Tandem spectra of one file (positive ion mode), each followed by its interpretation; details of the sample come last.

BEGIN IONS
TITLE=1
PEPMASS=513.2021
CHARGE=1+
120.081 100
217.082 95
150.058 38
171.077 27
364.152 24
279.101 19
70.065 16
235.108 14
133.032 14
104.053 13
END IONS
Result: C22H33N4O8S+; most likely C22H32N4O8S as [M+H]+. No structure assigned. Class: Carboxylic acids and derivatives. (p = 0.96). RT 163 s.
Ranked candidates for C22H32N4O8S [M+H]+: CSCCC(NC(=O)CCC(NCC(NC(=O)C(N)Cc1ccccc1)C(=O)O)C(=O)O)C(=O)O (in silico), p=9%; CSCCC(NC(=O)CCC(NC(=O)C(CO)NC(=O)C(N)Cc1ccccc1)C(=O)O)C(=O)O (in silico), p=3%; other, p=88%
Peak assignments: m/z 235.108 C12H15N2O3+; m/z 217.082 C8H13N2O5+; m/z 171.077 C7H11N2O3+; m/z 150.058 C5H12NO2S+; m/z 133.032 C5H9O2S+; m/z 120.081 C8H10N+; m/z 104.053 C4H10NS+; m/z 70.065 C4H8N+

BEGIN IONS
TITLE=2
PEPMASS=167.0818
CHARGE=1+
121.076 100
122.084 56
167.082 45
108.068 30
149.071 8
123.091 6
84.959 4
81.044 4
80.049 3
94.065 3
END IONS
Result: C8H11N2O2+; most likely C8H10N2O2 as [M+H]+. No structure assigned. (p = 0.99). RT 169 s.
Peak assignments: m/z 167.082 precursor; m/z 149.071 C8H9N2O+ (loss of H2O); m/z 123.091 C7H11N2+ (loss of CO2); m/z 122.084 C7H10N2+•; m/z 121.076 C7H9N2+ (loss of CH2O2); m/z 108.068 C6H8N2+•; m/z 81.044 C4H5N2+ (loss of C4H6O2)

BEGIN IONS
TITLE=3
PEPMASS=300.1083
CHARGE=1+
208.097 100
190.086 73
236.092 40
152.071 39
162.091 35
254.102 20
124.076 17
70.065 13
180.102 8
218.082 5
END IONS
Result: C13H18NO7+; most likely C13H17NO7 as [M+H]+. No structure assigned. Class: Carboxylic acids and derivatives. (p = 0.93). RT 170 s.
Peak assignments: m/z 254.102 C12H16NO5+ (loss of CH2O2); m/z 236.092 C12H14NO4+ (loss of CH2O2 + H2O); m/z 218.082 C12H12NO3+ (loss of CH6O4); m/z 208.097 C11H14NO3+ (loss of C2H4O4); m/z 190.086 C11H12NO2+ (loss of C2H6O5); m/z 180.102 C10H14NO2+ (loss of C3H4O5); m/z 162.091 C10H12NO+ (loss of C3H6O6); m/z 152.071 C8H10NO2+ (loss of C5H8O5); m/z 124.076 C7H10NO+ (loss of C6H8O6); m/z 70.065 C4H8N+

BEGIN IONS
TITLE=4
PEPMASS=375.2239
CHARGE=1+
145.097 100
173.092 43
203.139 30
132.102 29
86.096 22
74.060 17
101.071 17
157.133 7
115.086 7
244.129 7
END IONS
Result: C16H31N4O6+; most likely C16H30N4O6 as [M+H]+. No structure assigned. (p = 0.99). RT 163 s.
Ranked candidates for C16H30N4O6 [M+H]+: CC(C)CC(NC(=O)C(C)NC(=O)C(C)NC(=O)C(N)C(C)O)C(=O)O (in silico), p=7%; CCC(C)C(NC(=O)C(C)NC(=O)C(C)NC(=O)C(N)C(C)O)C(=O)O (in silico), p=4%; CC(C)CC(NC(=O)C(C)NC(=O)C(N)C(C)O)C(=O)NC(C)C(=O)O, p=3%; other, p=86%
Peak assignments: m/z 244.129 C10H18N3O4+ (loss of C6H13NO2); m/z 203.139 C9H19N2O3+ (loss of C7H12N2O3); m/z 173.092 C7H13N2O3+; m/z 157.133 C8H17N2O+; m/z 145.097 C6H13N2O2+; m/z 132.102 C6H14NO2+; m/z 115.086 C5H11N2O+; m/z 101.071 C4H9N2O+; m/z 86.096 C5H12N+; m/z 74.060 C3H8NO+

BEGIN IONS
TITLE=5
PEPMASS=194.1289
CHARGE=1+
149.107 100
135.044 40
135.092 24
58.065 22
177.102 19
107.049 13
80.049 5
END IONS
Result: C10H16N3O+; most likely C10H15N3O as [M+H]+. No structure assigned. (p = 0.92). RT 162 s.
Peak assignments: m/z 177.102 C10H13N2O+ (loss of NH3); m/z 149.107 C9H13N2+ (loss of CH3NO); m/z 135.092 C8H11N2+ (loss of C2H5NO); m/z 107.049 C7H7O+ (loss of C3H9N3); m/z 80.049 C5H6N+ (loss of C5H10N2O); m/z 58.065 C3H8N+ (loss of C7H8N2O)

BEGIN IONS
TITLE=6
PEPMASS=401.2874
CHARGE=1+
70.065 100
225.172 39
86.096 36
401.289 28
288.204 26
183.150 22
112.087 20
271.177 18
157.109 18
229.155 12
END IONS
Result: C18H37N6O4+; most likely C18H36N6O4 as [M+H]+. No structure assigned. Class: Polypeptides. (p = 0.97). RT 173 s.
Ranked candidates for C18H36N6O4 [M+H]+: Arg-Ile-Ile, CCC(C)C(NC(=O)C(NC(=O)C(N)CCCN=C(N)N)C(C)CC)C(=O)O, p=8%; Arg-Ile-Leu, CCC(C)C(NC(=O)C(N)CCCN=C(N)N)C(=O)NC(CC(C)C)C(=O)O, p=4%; Arg-Leu-Ile, CCC(C)C(NC(=O)C(CC(C)C)NC(=O)C(N)CCCN=C(N)N)C(=O)O, p=4%; other, p=84%
Peak assignments: m/z 401.289 precursor; m/z 271.177 C12H23N4O3+ (loss of C6H14N2O); m/z 229.155 C11H21N2O3+ (loss of C7H16N4O); m/z 225.172 C11H21N4O+ (loss of C7H16N2O3); m/z 183.150 C10H19N2O+; m/z 157.109 C6H13N4O+; m/z 112.087 C5H10N3+; m/z 86.096 C5H12N+; m/z 70.065 C4H8N+

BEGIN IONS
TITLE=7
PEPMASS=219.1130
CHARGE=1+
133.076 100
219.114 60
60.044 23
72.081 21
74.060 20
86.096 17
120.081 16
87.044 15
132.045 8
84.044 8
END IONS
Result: The ion is C12H15N2O2+. (p = 0.99). RT 165 s.
Peak assignments: m/z 219.114 precursor; m/z 133.076 C8H9N2+ (loss of C4H6O2); m/z 132.045 C8H6NO+ (loss of C4H9NO); m/z 120.081 C8H10N+ (loss of C4H5NO2); m/z 87.044 C4H7O2+ (loss of C8H8N2); m/z 84.044 C4H6NO+ (loss of C8H9NO); m/z 74.060 C3H8NO+ (loss of C9H7NO); m/z 72.081 C4H10N+ (loss of C8H5NO2); m/z 60.044 C2H6NO+ (loss of C10H9NO)

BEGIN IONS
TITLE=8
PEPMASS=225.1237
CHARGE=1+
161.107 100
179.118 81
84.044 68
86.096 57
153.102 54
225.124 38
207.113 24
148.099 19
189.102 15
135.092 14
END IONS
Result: C11H17N2O3+; most likely C11H16N2O3 as [M+H]+. No structure assigned. (p = 0.85). RT 180 s.
Peak assignments: m/z 225.124 precursor; m/z 207.113 C11H15N2O2+ (loss of H2O); m/z 189.102 C11H13N2O+ (loss of 2 H2O); m/z 179.118 C10H15N2O+ (loss of CH2O2); m/z 161.107 C10H13N2+ (loss of CH2O2 + H2O); m/z 153.102 C8H13N2O+ (loss of C3H4O2); m/z 148.099 C9H12N2+•; m/z 135.092 C8H11N2+ (loss of C3H6O3); m/z 86.096 C5H12N+ (loss of C6H5NO3); m/z 84.044 C4H6NO+ (loss of C7H11NO2)

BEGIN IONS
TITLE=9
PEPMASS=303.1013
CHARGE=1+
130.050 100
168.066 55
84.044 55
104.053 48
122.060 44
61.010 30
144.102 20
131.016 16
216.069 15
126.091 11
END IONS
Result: The ion is C12H19N2O5S+. Class: Carboxylic acids and derivatives. (p = 0.96). RT 161 s.
Peak assignments: m/z 216.069 C9H14NO3S+ (loss of C3H5NO2); m/z 168.066 C8H10NO3+ (loss of C4H9NO2S); m/z 144.102 C7H14NO2+ (loss of C5H5NO3S); m/z 131.016 C5H7O2S+ (loss of C7H12N2O3); m/z 130.050 C5H8NO3+ (loss of C7H11NO2S); m/z 126.091 C7H12NO+ (loss of C5H7NO4S); m/z 122.060 C7H8NO+ (loss of C5H11NO4S); m/z 104.053 C4H10NS+ (loss of C8H9NO5); m/z 84.044 C4H6NO+; m/z 61.010 C2H5S+

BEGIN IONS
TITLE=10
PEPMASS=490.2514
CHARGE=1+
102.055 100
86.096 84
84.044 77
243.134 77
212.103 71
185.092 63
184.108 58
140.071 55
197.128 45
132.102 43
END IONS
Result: C20H36N5O9+; most likely C20H35N5O9 as [M+H]+. No structure assigned. (p = 1.00). RT 161 s.
Peak assignments: m/z 243.134 C11H19N2O4+; m/z 212.103 C9H14N3O3+; m/z 197.128 C10H17N2O2+; m/z 185.092 C8H13N2O3+; m/z 184.108 C8H14N3O2+; m/z 140.071 C7H10NO2+; m/z 132.102 C6H14NO2+; m/z 102.055 C4H8NO2+; m/z 86.096 C5H12N+; m/z 84.044 C4H6NO+

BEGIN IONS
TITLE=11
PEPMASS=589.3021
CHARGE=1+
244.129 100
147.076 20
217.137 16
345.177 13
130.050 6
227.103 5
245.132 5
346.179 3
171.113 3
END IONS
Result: C25H45N6O8S+; most likely C25H44N6O8S as [M+H]+. No structure assigned. (p = 1.00). RT 168 s.
Peak assignments: m/z 345.177 C14H25N4O6+; m/z 244.129 C10H18N3O4+; m/z 227.103 C10H15N2O4+; m/z 217.137 C10H21N2OS+; m/z 147.076 C5H11N2O3+; m/z 130.050 C5H8NO3+

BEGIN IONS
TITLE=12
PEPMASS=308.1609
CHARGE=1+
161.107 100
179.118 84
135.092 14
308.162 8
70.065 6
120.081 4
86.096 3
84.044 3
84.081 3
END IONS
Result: Ion formula probably C15H22N3O4+. (p = 0.56). RT 169 s.
Peak assignments: m/z 308.162 precursor; m/z 179.118 C10H15N2O+ (loss of C5H7NO3); m/z 161.107 C10H13N2+ (loss of C5H9NO4); m/z 135.092 C8H11N2+ (loss of C7H11NO4); m/z 70.065 C4H8N+

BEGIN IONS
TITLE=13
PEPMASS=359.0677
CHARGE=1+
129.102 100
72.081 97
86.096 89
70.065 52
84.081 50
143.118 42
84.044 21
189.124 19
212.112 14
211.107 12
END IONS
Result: C12H20KN2O6S+; most likely C12H20N2O6S as [M+K]+. No structure assigned. Class: Carboxylic acids and derivatives. Another ion of the same compound would help confirm this. (p = 0.91). RT 162 s.
Peak assignments: m/z 212.112 C7H18NO6+ (loss of C5H2KNS); m/z 211.107 C10H15N2O3+ (loss of C2H5KO3S); m/z 189.124 C8H17N2O3+ (loss of C4H3KO3S); m/z 143.118 C7H15N2O+; m/z 129.102 C6H13N2O+; m/z 86.096 C5H12N+; m/z 84.081 C5H10N+; m/z 84.044 C4H6NO+; m/z 72.081 C4H10N+; m/z 70.065 C4H8N+

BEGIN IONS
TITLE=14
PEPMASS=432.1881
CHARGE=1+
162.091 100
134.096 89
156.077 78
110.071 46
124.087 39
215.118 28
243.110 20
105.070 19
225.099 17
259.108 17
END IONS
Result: C20H26N5O6+; most likely C20H25N5O6 as [M+H]+. No structure assigned. Class: Carboxylic acids and derivatives. (p = 0.92). RT 164 s.
Peak assignments: m/z 259.108 C14H15N2O3+ (loss of C6H11N3O3); m/z 225.099 C11H15NO4+•; m/z 215.118 C13H15N2O+; m/z 162.091 C10H12NO+; m/z 156.077 C6H10N3O2+; m/z 134.096 C9H12N+; m/z 124.087 C6H10N3+; m/z 110.071 C5H8N3+; m/z 105.070 C8H9+

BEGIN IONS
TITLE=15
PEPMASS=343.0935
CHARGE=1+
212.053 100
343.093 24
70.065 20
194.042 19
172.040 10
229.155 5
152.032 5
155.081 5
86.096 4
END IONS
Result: C12H20N2NaO6S+; most likely C12H20N2O6S as [M+Na]+. No structure assigned. Class: Carboxylic acids and derivatives. (p = 0.99). RT 161 s.
Ranked candidates for C12H20N2O6S [M+Na]+: CSCCC(NC(=O)CCC(NC(C)=O)C(=O)O)C(=O)O (in silico), p=20%; CSCCC(NC(=O)C(CCC(=O)O)NC(C)=O)C(=O)O (in silico), p=3%; other, p=77%
Peak assignments: m/z 343.093 precursor; m/z 212.053 C7H11NNaO5+ (loss of C5H9NOS); m/z 194.042 C7H9NNaO4+ (loss of C5H11NO2S); m/z 172.040 C5H11NNaO2S+ (loss of C7H9NO4); m/z 155.081 C7H11N2O2+ (loss of C5H9NaO4S); m/z 152.032 C5H7NNaO3+ (loss of C7H13NO3S); m/z 70.065 C4H8N+

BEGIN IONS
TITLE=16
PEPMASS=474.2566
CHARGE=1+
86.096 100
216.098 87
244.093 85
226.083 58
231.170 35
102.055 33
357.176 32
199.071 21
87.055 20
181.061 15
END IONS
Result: C20H36N5O8+; most likely C20H35N5O8 as [M+H]+. No structure assigned. Class: Polypeptides. (p = 0.99). RT 185 s.
Ranked candidates for C20H35N5O8 [M+H]+: CC(C)CC(NC(=O)C(CCC(=O)O)NC(=O)C(N)CC(N)=O)C(=O)NC(C(=O)O)C(C)C (in silico), p=10%; CCC(C)C(NC(=O)C(CCC(=O)O)NC(=O)C(N)CC(N)=O)C(=O)NC(C(=O)O)C(C)C (in silico), p=3%; other, p=87%
Peak assignments: m/z 357.176 C15H25N4O6+ (loss of C5H11NO2); m/z 244.093 C9H14N3O5+; m/z 231.170 C11H23N2O3+; m/z 226.083 C9H12N3O4+; m/z 216.098 C8H14N3O4+; m/z 199.071 C8H11N2O4+; m/z 181.061 C8H9N2O3+; m/z 102.055 C4H8NO2+; m/z 87.055 C3H7N2O+; m/z 86.096 C5H12N+

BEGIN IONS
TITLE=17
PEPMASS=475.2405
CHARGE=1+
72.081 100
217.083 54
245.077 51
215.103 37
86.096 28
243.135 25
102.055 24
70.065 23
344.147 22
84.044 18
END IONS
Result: C20H35N4O9+; most likely C20H34N4O9 as [M+H]+. No structure assigned. (p = 0.98). RT 174 s.
Ranked candidates for C20H34N4O9 [M+H]+: CC(C)CC(NC(=O)C(CCC(=O)O)NC(=O)C(CC(=O)O)NC(=O)C(N)C(C)C)C(=O)O (in silico), p=5%; CCC(C)C(NC(=O)C(CCC(=O)O)NC(=O)C(CC(=O)O)NC(=O)C(N)C(C)C)C(=O)O (in silico), p=5%; other, p=90%
Peak assignments: m/z 245.077 C9H13N2O6+; m/z 243.135 C11H19N2O4+; m/z 217.083 C8H13N2O5+; m/z 215.103 C9H15N2O4+; m/z 102.055 C4H8NO2+; m/z 86.096 C5H12N+; m/z 84.044 C4H6NO+; m/z 72.081 C4H10N+; m/z 70.065 C4H8N+

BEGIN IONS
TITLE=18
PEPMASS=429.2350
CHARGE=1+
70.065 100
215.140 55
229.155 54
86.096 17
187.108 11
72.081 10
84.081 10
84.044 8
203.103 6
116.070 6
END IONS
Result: C19H33N4O7+; most likely C19H32N4O7 as [M+H]+. No structure assigned. Class: Polypeptides. (p = 0.98). RT 180 s.
Peak assignments: m/z 229.155 C11H21N2O3+; m/z 215.140 C10H19N2O3+; m/z 203.103 C8H15N2O4+; m/z 187.108 C8H15N2O3+; m/z 116.070 C5H10NO2+; m/z 86.096 C5H12N+; m/z 84.081 C5H10N+; m/z 84.044 C4H6NO+; m/z 72.081 C4H10N+; m/z 70.065 C4H8N+

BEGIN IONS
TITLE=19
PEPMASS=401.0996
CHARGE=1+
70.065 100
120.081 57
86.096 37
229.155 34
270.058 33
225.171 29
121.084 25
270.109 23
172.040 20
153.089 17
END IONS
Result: C14H22N2NaO8S+; most likely C14H22N2O8S as [M+Na]+. No structure assigned. Class: Carboxylic acids and derivatives. Another ion of the same compound would help confirm this. (p = 0.92). RT 165 s.
Peak assignments: m/z 270.109 C13H18O6+•; m/z 270.058 C9H13NNaO7+ (loss of C5H9NOS); m/z 229.155 C11H21N2O3+ (loss of C3HNaO5S); m/z 172.040 C5H11NNaO2S+; m/z 153.089 C7H14NaO2+; m/z 120.081 C8H10N+; m/z 86.096 C5H12N+; m/z 70.065 C4H8N+

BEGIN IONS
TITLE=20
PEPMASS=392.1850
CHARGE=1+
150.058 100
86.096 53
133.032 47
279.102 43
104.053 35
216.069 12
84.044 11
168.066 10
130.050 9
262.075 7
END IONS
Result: C16H30N3O6S+; most likely C16H29N3O6S as [M+H]+. No structure assigned. (p = 1.00). RT 172 s.
Ranked candidates for C16H29N3O6S [M+H]+: CCC(C)C(N)C(=O)NC(CCC(=O)NC(CCSC)C(=O)O)C(=O)O (in silico), p=8%; CSCCC(NC(=O)CCC(NC(=O)C(N)CC(C)C)C(=O)O)C(=O)O (in silico), p=6%; other, p=86%
Peak assignments: m/z 279.102 C10H19N2O5S+ (loss of C6H11NO); m/z 262.075 C10H16NO5S+ (loss of C6H14N2O); m/z 216.069 C9H14NO3S+ (loss of C7H16N2O3); m/z 168.066 C8H10NO3+; m/z 150.058 C5H12NO2S+; m/z 133.032 C5H9O2S+; m/z 130.050 C5H8NO3+; m/z 104.053 C4H10NS+; m/z 86.096 C5H12N+; m/z 84.044 C4H6NO+

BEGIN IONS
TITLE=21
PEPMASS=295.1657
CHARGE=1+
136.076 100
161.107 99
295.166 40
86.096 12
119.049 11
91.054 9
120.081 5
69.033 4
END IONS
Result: C15H23N2O4+; most likely C15H22N2O4 as [M+H]+. No structure assigned. (p = 0.81). RT 163 s.
Ranked candidates for C15H22N2O4 [M+H]+: Cc1cc2nc(C)n(CC(O)C(O)C(O)CO)c2cc1C (in silico), p=16%; other, p=84%
Peak assignments: m/z 295.166 precursor; m/z 161.107 C10H13N2+ (loss of C5H10O4); m/z 136.076 C8H10NO+ (loss of C7H13NO3); m/z 120.081 C8H10N+ (loss of C7H13NO4); m/z 119.049 C8H7O+ (loss of C7H16N2O3); m/z 91.054 C7H7+; m/z 86.096 C5H12N+; m/z 69.033 C4H5O+

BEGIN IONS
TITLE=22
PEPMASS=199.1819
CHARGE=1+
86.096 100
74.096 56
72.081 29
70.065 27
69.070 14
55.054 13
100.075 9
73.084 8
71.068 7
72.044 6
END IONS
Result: The ion is C11H23N2O+. (p = 0.94). RT 175 s.
Peak assignments: m/z 100.075 C5H10NO+ (loss of C6H13N); m/z 86.096 C5H12N+ (loss of C6H11NO); m/z 74.096 C4H12N+ (loss of C7H11NO); m/z 72.081 C4H10N+ (loss of C7H13NO); m/z 72.044 C3H6NO+ (loss of C8H17N); m/z 70.065 C4H8N+ (loss of C7H15NO); m/z 69.070 C5H9+ (loss of C6H14N2O); m/z 55.054 C4H7+ (loss of C7H16N2O)

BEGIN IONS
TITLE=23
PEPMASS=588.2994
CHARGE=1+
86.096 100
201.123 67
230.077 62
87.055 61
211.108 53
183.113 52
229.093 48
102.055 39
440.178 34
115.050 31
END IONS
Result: C24H42N7O10+; most likely C24H41N7O10 as [M+H]+. No structure assigned. (p = 0.99). RT 177 s.
Peak assignments: m/z 440.178 C18H26N5O8+ (loss of C6H16N2O2); m/z 229.093 C8H13N4O4+; m/z 211.108 C10H15N2O3+; m/z 201.123 C9H17N2O3+; m/z 183.113 C9H15N2O2+; m/z 115.050 C4H7N2O2+; m/z 102.055 C4H8NO2+; m/z 87.055 C3H7N2O+; m/z 86.096 C5H12N+

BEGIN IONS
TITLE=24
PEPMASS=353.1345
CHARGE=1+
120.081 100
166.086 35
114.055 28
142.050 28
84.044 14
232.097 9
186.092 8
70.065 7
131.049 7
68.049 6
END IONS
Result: C16H21N2O7+; most likely C16H20N2O7 as [M+H]+. No structure assigned. Class: Carboxylic acids and derivatives. (p = 0.96). RT 175 s.
Ranked candidates for C16H20N2O7 [M+H]+: O=C(O)CNC(CCC(=O)NC(Cc1ccccc1)C(=O)O)C(=O)O (in silico), p=13%; O=C(O)CNC(=O)CCC(NC(Cc1ccccc1)C(=O)O)C(=O)O (in silico), p=5%; other, p=82%
Peak assignments: m/z 232.097 C13H14NO3+ (loss of C3H7NO4); m/z 186.092 C12H12NO+ (loss of C4H9NO6); m/z 166.086 C9H12NO2+ (loss of C7H9NO5); m/z 142.050 C6H8NO3+; m/z 131.049 C9H7O+; m/z 120.081 C8H10N+; m/z 114.055 C5H8NO2+; m/z 84.044 C4H6NO+; m/z 70.065 C4H8N+; m/z 68.049 C4H6N+

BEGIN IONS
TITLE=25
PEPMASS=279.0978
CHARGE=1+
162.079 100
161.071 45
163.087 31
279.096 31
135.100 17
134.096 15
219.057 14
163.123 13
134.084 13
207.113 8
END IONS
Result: Ion formula probably C13H15N2O5+. (p = 0.78). RT 165 s.
Peak assignments: m/z 279.096 precursor; m/z 207.113 C11H15N2O2+ (loss of C2O3); m/z 163.123 C10H15N2+ (loss of C3O5); m/z 163.087 C9H11N2O+ (loss of C4H4O4); m/z 162.079 C9H10N2O+•; m/z 161.071 C9H9N2O+ (loss of C4H6O4); m/z 134.096 C9H12N+ (loss of C4H3NO5); m/z 134.084 C8H10N2+•

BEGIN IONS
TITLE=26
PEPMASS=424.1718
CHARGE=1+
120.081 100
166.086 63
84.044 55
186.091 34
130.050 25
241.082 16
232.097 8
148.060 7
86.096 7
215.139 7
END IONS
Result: C19H26N3O8+; most likely C19H25N3O8 as [M+H]+. No structure assigned. Class: Carboxylic acids and derivatives. (p = 1.00). RT 183 s.
Ranked candidates for C19H25N3O8 [M+H]+: NC(CCC(=O)O)C(=O)NC(CCC(=O)NC(Cc1ccccc1)C(=O)O)C(=O)O, p=8%; NC(CCC(=O)NC(Cc1ccccc1)C(=O)O)C(=O)NC(CCC(=O)O)C(=O)O (in silico), p=3%; other, p=89%
Peak assignments: m/z 241.082 C10H13N2O5+ (loss of C9H13NO3); m/z 232.097 C13H14NO3+ (loss of C6H12N2O5); m/z 215.139 C10H19N2O3+; m/z 186.091 C12H12NO+; m/z 166.086 C9H12NO2+; m/z 148.060 C5H10NO4+; m/z 130.050 C5H8NO3+; m/z 120.081 C8H10N+; m/z 86.096 C5H12N+; m/z 84.044 C4H6NO+

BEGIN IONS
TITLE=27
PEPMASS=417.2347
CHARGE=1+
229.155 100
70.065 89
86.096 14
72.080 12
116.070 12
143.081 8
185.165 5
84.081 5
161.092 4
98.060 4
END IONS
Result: C18H33N4O7+; most likely C18H32N4O7 as [M+H]+. No structure assigned. (p = 0.94). RT 171 s.
Peak assignments: m/z 229.155 C11H21N2O3+ (loss of C7H12N2O4); m/z 185.165 C10H21N2O+; m/z 161.092 C6H13N2O3+; m/z 143.081 C6H11N2O2+; m/z 116.070 C5H10NO2+; m/z 86.096 C5H12N+; m/z 84.081 C5H10N+; m/z 72.080 C4H10N+; m/z 70.065 C4H8N+

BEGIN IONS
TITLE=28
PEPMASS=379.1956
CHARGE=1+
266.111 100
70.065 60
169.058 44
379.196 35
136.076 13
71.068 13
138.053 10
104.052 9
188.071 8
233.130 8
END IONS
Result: C16H28N4NaO5+; most likely C16H28N4O5 as [M+Na]+. No structure assigned. (p = 0.96). RT 173 s.
Peak assignments: m/z 379.196 precursor; m/z 266.111 C10H17N3NaO4+ (loss of C6H11NO); m/z 188.071 C11H10NO2+ (loss of C5H18N3NaO3); m/z 169.058 C5H10N2NaO3+; m/z 138.053 C5H9NNaO2+; m/z 136.076 C8H10NO+; m/z 70.065 C4H8N+

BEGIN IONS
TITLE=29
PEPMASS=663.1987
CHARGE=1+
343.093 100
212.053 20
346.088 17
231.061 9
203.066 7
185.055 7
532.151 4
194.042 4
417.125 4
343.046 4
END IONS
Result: C24H40N4NaO12S2+; most likely C12H20N2O6S as [2M+Na]+. No structure assigned. Another ion of the same compound would help confirm this. (p = 0.92). RT 161 s.
Peak assignments: m/z 231.061 C8H11N2O6+; m/z 203.066 C7H11N2O5+; m/z 185.055 C7H9N2O4+

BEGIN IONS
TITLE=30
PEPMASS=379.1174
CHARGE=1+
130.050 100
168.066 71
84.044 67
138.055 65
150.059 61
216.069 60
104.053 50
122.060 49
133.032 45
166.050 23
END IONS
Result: C14H23N2O8S+; most likely C14H22N2O8S as [M+H]+. No structure assigned. Class: Carboxylic acids and derivatives. (p = 0.99). RT 165 s.
Ranked candidates for C14H22N2O8S [M+H]+: CSCCC(NC(=O)CCC(NC(=O)CCC(=O)O)C(=O)O)C(=O)O (in silico), p=21%; other, p=79%
Peak assignments: m/z 216.069 C9H14NO3S+ (loss of C5H9NO5); m/z 168.066 C8H10NO3+; m/z 166.050 C8H8NO3+; m/z 150.059 C5H12NO2S+; m/z 138.055 C7H8NO2+; m/z 133.032 C5H9O2S+; m/z 130.050 C5H8NO3+; m/z 122.060 C7H8NO+; m/z 104.053 C4H10NS+; m/z 84.044 C4H6NO+

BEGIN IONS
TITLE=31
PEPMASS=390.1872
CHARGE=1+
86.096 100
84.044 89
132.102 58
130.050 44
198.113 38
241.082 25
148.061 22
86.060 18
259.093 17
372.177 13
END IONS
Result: Level 3: related to the [M+H]+ ion of gamma-Glutamylleucine, CC(C)CC(NC(=O)CCC(N)C(=O)O)C(=O)O, with +C5H7NO3 (+129.0426 Da). Likely C16H27N3O8, observed as [M+H]+. Likely change: a glutamyl residue added. Treat the relationship as a lead only. RT 168 s.
Peak assignments: m/z 372.177 C16H26N3O7+ (loss of H2O); m/z 259.093 C10H15N2O6+ (loss of C6H13NO2); m/z 198.113 C10H16NO3+ (loss of C6H12N2O5); m/z 132.102 C6H14NO2+; m/z 130.050 C5H8NO3+; m/z 86.096 C5H12N+; m/z 86.060 C4H8NO+; m/z 84.044 C4H6NO+

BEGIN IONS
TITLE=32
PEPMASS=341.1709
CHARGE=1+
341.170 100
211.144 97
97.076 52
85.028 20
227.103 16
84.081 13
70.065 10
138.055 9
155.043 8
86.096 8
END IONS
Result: The ion is C16H25N2O6+. Class: Carboxylic acids and derivatives. (p = 0.99). RT 174 s.
Peak assignments: m/z 341.170 precursor; m/z 227.103 C10H15N2O4+ (loss of C6H10O2); m/z 211.144 C11H19N2O2+ (loss of C5H6O4); m/z 138.055 C7H8NO2+; m/z 97.076 C5H9N2+; m/z 86.096 C5H12N+; m/z 85.028 C4H5O2+; m/z 84.081 C5H10N+; m/z 70.065 C4H8N+

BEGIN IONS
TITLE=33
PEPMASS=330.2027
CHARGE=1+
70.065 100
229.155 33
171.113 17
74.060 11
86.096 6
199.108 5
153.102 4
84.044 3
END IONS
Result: C15H28N3O5+; most likely C15H27N3O5 as [M+H]+. No structure assigned. (p = 0.98). RT 164 s.
Ranked candidates for C15H27N3O5 [M+H]+: Thr-Pro-Ile, CCC(C)C(NC(=O)C1CCCN1C(=O)C(N)C(C)O)C(=O)O, p=50%; Thr-Pro-Leu, CC(C)CC(NC(=O)C1CCCN1C(=O)C(N)C(C)O)C(=O)O, p=9%; other, p=41%
Peak assignments: m/z 229.155 C11H21N2O3+ (loss of C4H7NO2); m/z 199.108 C9H15N2O3+ (loss of C6H13NO2); m/z 171.113 C8H15N2O2+ (loss of C7H13NO3); m/z 86.096 C5H12N+; m/z 74.060 C3H8NO+; m/z 70.065 C4H8N+

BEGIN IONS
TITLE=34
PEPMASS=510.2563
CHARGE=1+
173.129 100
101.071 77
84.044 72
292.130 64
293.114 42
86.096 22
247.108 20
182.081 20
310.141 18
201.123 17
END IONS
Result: C23H36N5O8+; most likely C23H35N5O8 as [M+H]+. No structure assigned. Class: Polypeptides. (p = 1.00). RT 184 s.
Peak assignments: m/z 293.114 C14H17N2O5+; m/z 247.108 C13H15N2O3+; m/z 201.123 C9H17N2O3+; m/z 182.081 C9H12NO3+; m/z 173.129 C8H17N2O2+; m/z 101.071 C4H9N2O+; m/z 86.096 C5H12N+; m/z 84.044 C4H6NO+

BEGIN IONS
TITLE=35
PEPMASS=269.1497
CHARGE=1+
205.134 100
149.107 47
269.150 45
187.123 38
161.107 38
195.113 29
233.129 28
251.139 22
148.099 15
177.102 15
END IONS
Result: C13H21N2O4+; most likely C13H20N2O4 as [M+H]+. No structure assigned. (p = 0.96). RT 182 s.
Peak assignments: m/z 269.150 precursor; m/z 251.139 C13H19N2O3+ (loss of H2O); m/z 233.129 C13H17N2O2+ (loss of 2 H2O); m/z 205.134 C12H17N2O+ (loss of CH2O2 + H2O); m/z 195.113 C10H15N2O2+ (loss of C3H6O2); m/z 187.123 C12H15N2+ (loss of CH6O4); m/z 177.102 C10H13N2O+ (loss of C3H8O3); m/z 161.107 C10H13N2+ (loss of C3H8O4); m/z 149.107 C9H13N2+ (loss of C4H8O4); m/z 148.099 C9H12N2+•

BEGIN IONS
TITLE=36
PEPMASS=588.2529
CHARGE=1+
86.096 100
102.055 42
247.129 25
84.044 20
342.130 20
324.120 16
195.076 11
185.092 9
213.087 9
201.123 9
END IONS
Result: C24H38N5O12+; most likely C24H37N5O12 as [M+H]+. No structure assigned. (p = 0.94). RT 178 s.
Peak assignments: m/z 342.130 C14H20N3O7+; m/z 247.129 C10H19N2O5+; m/z 213.087 C9H13N2O4+; m/z 201.123 C9H17N2O3+; m/z 195.076 C9H11N2O3+; m/z 185.092 C8H13N2O3+; m/z 102.055 C4H8NO2+; m/z 86.096 C5H12N+; m/z 84.044 C4H6NO+

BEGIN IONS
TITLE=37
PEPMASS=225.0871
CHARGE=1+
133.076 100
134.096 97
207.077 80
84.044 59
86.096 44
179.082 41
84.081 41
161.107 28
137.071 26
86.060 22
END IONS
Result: The ion is C10H13N2O4+. (p = 0.99). RT 162 s.
Peak assignments: m/z 207.077 C10H11N2O3+ (loss of H2O); m/z 179.082 C9H11N2O2+ (loss of CH2O2); m/z 137.071 C7H9N2O+ (loss of C3H4O3); m/z 134.096 C9H12N+ (loss of CHNO4); m/z 133.076 C8H9N2+ (loss of C2H4O4); m/z 86.060 C4H8NO+ (loss of C6H5NO3); m/z 84.081 C5H10N+ (loss of C5H3NO4); m/z 84.044 C4H6NO+ (loss of C6H7NO3)

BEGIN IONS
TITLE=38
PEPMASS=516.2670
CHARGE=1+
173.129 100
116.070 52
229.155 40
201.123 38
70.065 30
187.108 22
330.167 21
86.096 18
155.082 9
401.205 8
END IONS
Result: C22H38N5O9+; most likely C22H37N5O9 as [M+H]+. No structure assigned. Class: Polypeptides. (p = 0.98). RT 176 s.
Peak assignments: m/z 330.167 C14H24N3O6+ (loss of C8H14N2O3); m/z 229.155 C11H21N2O3+; m/z 201.123 C9H17N2O3+; m/z 187.108 C8H15N2O3+; m/z 173.129 C8H17N2O2+; m/z 155.082 C7H11N2O2+; m/z 116.070 C5H10NO2+; m/z 86.096 C5H12N+; m/z 70.065 C4H8N+

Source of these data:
Source: Amycolatopsis japonicum
Instrument: Orbitrap ID-X
Preparation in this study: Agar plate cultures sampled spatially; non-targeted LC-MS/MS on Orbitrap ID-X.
Run details: setting: agar plate
Data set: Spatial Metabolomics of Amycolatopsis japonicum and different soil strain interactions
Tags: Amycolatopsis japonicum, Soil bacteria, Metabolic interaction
